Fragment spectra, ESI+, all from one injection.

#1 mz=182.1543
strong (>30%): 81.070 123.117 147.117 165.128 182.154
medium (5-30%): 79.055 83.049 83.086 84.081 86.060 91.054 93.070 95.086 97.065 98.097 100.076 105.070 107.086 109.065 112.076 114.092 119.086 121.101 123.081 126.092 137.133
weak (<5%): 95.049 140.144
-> Main product ions: 165.128 C11H17O+, 147.117 C11H15+, 123.117 C9H15+, 121.101 C9H13+, 105.070 C8H9+, 81.070 C6H9+. The ion is C11H20NO+. (p = 0.99). tR 7.7 min.

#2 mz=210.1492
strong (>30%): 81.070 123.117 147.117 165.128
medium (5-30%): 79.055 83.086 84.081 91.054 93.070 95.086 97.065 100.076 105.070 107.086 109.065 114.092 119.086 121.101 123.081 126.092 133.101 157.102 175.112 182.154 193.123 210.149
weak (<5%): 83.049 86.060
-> Main product ions: 147.117 C11H15+, 81.070 C6H9+. The ion is C12H20NO2+. (p = 1.00). tR 7.7 min.

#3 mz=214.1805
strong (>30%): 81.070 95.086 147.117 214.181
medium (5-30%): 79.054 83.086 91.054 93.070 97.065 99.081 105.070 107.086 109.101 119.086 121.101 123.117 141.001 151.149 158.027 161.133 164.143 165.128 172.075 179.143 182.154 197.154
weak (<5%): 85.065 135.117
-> Fragments: 147.117 C11H15+, 81.070 C6H9+. The ion is C12H24NO2+. (p = 1.00). tR 7.7 min.

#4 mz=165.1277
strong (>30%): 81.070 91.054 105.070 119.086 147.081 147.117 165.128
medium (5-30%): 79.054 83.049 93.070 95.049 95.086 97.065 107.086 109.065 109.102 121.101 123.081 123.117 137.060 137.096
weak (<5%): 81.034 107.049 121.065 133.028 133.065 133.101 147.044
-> Peaks explained: 147.117 C11H15+, 119.086 C9H11+, 105.070 C8H9+. The ion is C11H17O+. (p = 1.00) May be an in-source fragment of scan 1. tR 7.7 min.

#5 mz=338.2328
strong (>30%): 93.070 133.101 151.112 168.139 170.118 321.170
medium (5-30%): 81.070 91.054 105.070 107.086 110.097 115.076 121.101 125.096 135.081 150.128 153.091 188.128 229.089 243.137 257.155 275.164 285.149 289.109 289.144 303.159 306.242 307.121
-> Main product ions: 170.118 C9H16NO2+, 168.139 C10H18NO+, 151.112 C10H15O+, 150.128 C10H16N+, 133.101 C10H13+, 93.070 C7H9+. The ion is C19H32NO4+. (p = 0.99). tR 7.7 min.

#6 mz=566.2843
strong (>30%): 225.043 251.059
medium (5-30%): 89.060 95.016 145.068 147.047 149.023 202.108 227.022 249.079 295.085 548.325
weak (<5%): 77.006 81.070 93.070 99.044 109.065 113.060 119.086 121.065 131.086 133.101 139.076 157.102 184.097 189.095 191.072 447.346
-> Not annotated. tR 7.7 min.

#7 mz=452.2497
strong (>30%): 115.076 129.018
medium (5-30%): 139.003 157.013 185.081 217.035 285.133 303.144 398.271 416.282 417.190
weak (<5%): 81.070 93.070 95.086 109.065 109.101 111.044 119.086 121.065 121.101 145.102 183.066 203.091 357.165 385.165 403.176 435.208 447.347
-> Assigned ions: 303.144 C14H23O7+, 217.035 C8H9O7+, 185.081 C9H13O4+, 157.013 C6H5O5+, 129.018 C5H5O4+, 115.076 C6H11O2+. Likely formula C20H34O10 ([M+NH4]+, ion C20H38NO10+). Class: Carboxylic acids and derivatives. (p = 0.97). tR 7.7 min.

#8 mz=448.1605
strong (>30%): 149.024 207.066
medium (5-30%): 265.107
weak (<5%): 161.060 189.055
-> Peaks explained: 207.066 C11H11O4+, 149.024 C8H5O3+. The ion is C22H26NO9+. (p = 1.00). tR 7.8 min.

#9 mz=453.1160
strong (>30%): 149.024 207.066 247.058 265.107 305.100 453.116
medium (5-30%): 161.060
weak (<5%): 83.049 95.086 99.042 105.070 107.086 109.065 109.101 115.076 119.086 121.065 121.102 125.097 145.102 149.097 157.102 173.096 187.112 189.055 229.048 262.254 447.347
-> Main product ions: 305.100 C14H18NaO6+, 149.024 C8H5O3+. Likely formula C22H22O9 ([M+Na]+, ion C22H22NaO9+). (p = 0.99). tR 7.8 min.

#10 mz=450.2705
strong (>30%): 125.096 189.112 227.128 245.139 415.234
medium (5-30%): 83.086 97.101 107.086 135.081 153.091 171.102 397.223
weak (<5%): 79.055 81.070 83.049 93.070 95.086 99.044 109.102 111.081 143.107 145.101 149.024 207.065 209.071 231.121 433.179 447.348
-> Fragment formulas: 245.139 C12H21O5+, 227.128 C12H19O4+, 189.112 C9H17O4+. Ion formula probably C21H40NO9+. tR 7.8 min.

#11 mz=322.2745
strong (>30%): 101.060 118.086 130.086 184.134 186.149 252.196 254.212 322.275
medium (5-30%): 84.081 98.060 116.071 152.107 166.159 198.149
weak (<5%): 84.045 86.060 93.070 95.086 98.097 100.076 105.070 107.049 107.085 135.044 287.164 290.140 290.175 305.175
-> Fragment formulas: 254.212 C15H28NO2+, 118.086 C5H12NO2+, 101.060 C5H9O2+. The ion is C20H36NO2+. (p = 0.95). tR 7.9 min.

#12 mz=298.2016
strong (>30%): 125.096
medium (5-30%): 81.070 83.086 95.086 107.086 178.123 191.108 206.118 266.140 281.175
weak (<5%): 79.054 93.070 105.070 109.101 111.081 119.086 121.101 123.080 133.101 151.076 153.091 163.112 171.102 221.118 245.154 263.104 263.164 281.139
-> Fragments: 178.123 C11H16NO+, 125.096 C8H13O+, 107.086 C8H11+. The ion is C16H28NO4+. (p = 0.99). tR 7.9 min.

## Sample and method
Source given for the study: environmental samples
Mass spectrometer: Q Exactive
Extract: solid-phase extraction (PPL)
Material: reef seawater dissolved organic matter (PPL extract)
Setting: coral reef, Moorea
Dataset: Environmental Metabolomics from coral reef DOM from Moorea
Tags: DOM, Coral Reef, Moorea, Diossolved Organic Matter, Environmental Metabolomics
